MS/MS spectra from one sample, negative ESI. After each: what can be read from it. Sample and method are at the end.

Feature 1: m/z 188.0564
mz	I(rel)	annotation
102.0557	1.00	C4H8NO2- (C3H2O3 lost)
128.0349	0.79	C5H6NO3- (C2H4O2 lost)
59.0135	0.37	C2H3O2- (C5H7NO3 lost)
88.0399	0.20	C3H6NO2- (C4H4O3 lost)
100.0764	0.19	C5H10NO- (C2O4 lost)
170.0459	0.16	C7H8NO4- (H2O lost)
102.0521	0.16
58.0295	0.16	C2H4NO- (C5H6O4 lost)
61.9134	0.14
63.9255	0.13
ID: The ion is C7H10NO5-. Class: Carboxylic acids and derivatives. RT 354 s. CE 35.

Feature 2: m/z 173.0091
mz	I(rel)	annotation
85.0291	1.00	C4H5O2- (C2O4 lost)
129.0187	0.11	C5H5O4- (CO2 lost)
111.0081	0.08	C5H3O3- (CH2O3 lost)
88.0399	0.04
58.0294	0.04
131.1262	0.03
74.9025	0.03
94.1108	0.03
65.9841	0.03
ID: The ion is C6H5O6-. Class: Carboxylic acids and derivatives. RT 353 s. CE 35.

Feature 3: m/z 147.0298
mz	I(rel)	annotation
129.0188	1.00	C5H5O4- (H2O lost)
57.0342	0.79	C3H5O- (C2H2O4 lost)
85.0290	0.65	C4H5O2- (CH2O3 lost)
101.0238	0.45	C4H5O3- (CH2O2 lost)
103.0393	0.21	C4H7O3- (CO2 lost)
57.0356	0.18
113.1216	0.16
86.9734	0.14
ID: 2-Hydroxyglutaric acid, C5H8O5, [M-H]-, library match (level 2). SMILES O=C(O)CCC(O)C(=O)O The spectrum does not separate it from 3-Hydroxyglutaric acid (O=C(O)CC(O)CC(=O)O). Belongs to Organic acids and derivatives / Hydroxy acids and derivatives. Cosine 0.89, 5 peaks. RT 357 s. CE 35.

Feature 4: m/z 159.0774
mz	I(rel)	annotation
59.0135	1.00	C2H3O2- (C4H8N2O lost)
61.0177	0.06
88.0401	0.05	C3H6NO2- (C3H5NO lost)
159.0770	0.03	C6H11N2O3- (precursor)
115.0872	0.02
ID: The ion is C6H11N2O3-. RT 356 s. CE 35.

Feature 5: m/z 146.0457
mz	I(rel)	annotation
102.0557	1.00	C4H8NO2- (CO2 lost)
128.0349	0.37	C5H6NO3- (H2O lost)
146.0454	0.14	C5H8NO4- (precursor)
ID: The ion is C5H8NO4-. Class: Carboxylic acids and derivatives. RT 362 s. CE 35.

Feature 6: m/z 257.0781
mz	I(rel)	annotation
128.0349	1.00	C5H6NO3- (C5H7NO3 lost)
239.0669	0.25	C10H11N2O5- (H2O lost)
82.0296	0.24	C4H4NO- (C6H9NO5 lost)
59.0135	0.17	C2H3O2- (C8H10N2O4 lost)
127.0508	0.12	C5H7N2O2- (C5H6O4 lost)
169.0976	0.12	C8H13N2O2- (C2O4 lost)
257.0779	0.09	C10H13N2O6- (precursor)
213.0875	0.09	C9H13N2O4- (CO2 lost)
84.0450	0.08	C4H6NO- (C6H7NO5 lost)
108.9014	0.07
109.0767	0.06	C6H9N2- (C4H4O6 lost)
109.0403	0.06	C5H5N2O- (C5H8O5 lost)
195.0769	0.05	C9H11N2O3- (CH2O3 lost)
78.9586	0.05
ID: The ion is C10H13N2O6-. Class: Carboxylic acids and derivatives. RT 355 s. CE 35.

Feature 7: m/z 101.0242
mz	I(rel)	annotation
57.0342	1.00	C3H5O- (CO2 lost)
59.0135	0.33	C2H3O2- (C2H2O lost)
101.0240	0.07	C4H5O3- (precursor)
83.0135	0.04	C4H3O2- (H2O lost)
ID: C4H5O3-; most likely C4H6O3 as [M-H]-. No structure assigned. RT 352 s. CE 35.
Ranked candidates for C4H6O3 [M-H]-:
- CC(=O)C=C(O)O (in silico) (0.14)
- 4-methylideneoxetane-2,2-diol, C=C1CC(O)(O)O1 (0.04)
- 3,3-dihydroxycyclobutan-1-one, O=C1CC(O)(O)C1 (0.04)
- not listed (0.78)

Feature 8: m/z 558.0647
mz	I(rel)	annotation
346.0552	1.00
78.9587	0.91	O3P-
558.0636	0.46	C15H22N5O14P2- (precursor)
96.9692	0.44	H2O4P-
158.9249	0.20
211.0009	0.10
134.0467	0.09	C5H4N5-
272.9567	0.06
150.9801	0.06
408.0104	0.05	C10H12N5O9P2- (C5H10O5 lost)
192.9902	0.04	C5H6O6P-
347.0581	0.03
176.9350	0.02
ID: Neutral formula C15H23N5O14P2 ([M-H]-); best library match Adenosine 5'-diphosphoribose, SMILES C1(O)C(COP(=O)(O)OP(=O)(O)OCC2OC(O)C(O)C2O)OC(n2cnc3c(N)ncnc32)C1O. The isomer Nc1ncnc2c1ncn2C1OC(COP(=O)(O)OP(=O)(O)OCC(O)C(O)C(O)C=O)C(O)C1O fits about as well. (Purine nucleotides). RT 361 s. CE 35.

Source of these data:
Organism: Vibrio cholerae
Mass spectrometer: Thermo Fusion Orbitrap
Strain: N16961 background
Material: bacterial cells
Method: hilic neg
This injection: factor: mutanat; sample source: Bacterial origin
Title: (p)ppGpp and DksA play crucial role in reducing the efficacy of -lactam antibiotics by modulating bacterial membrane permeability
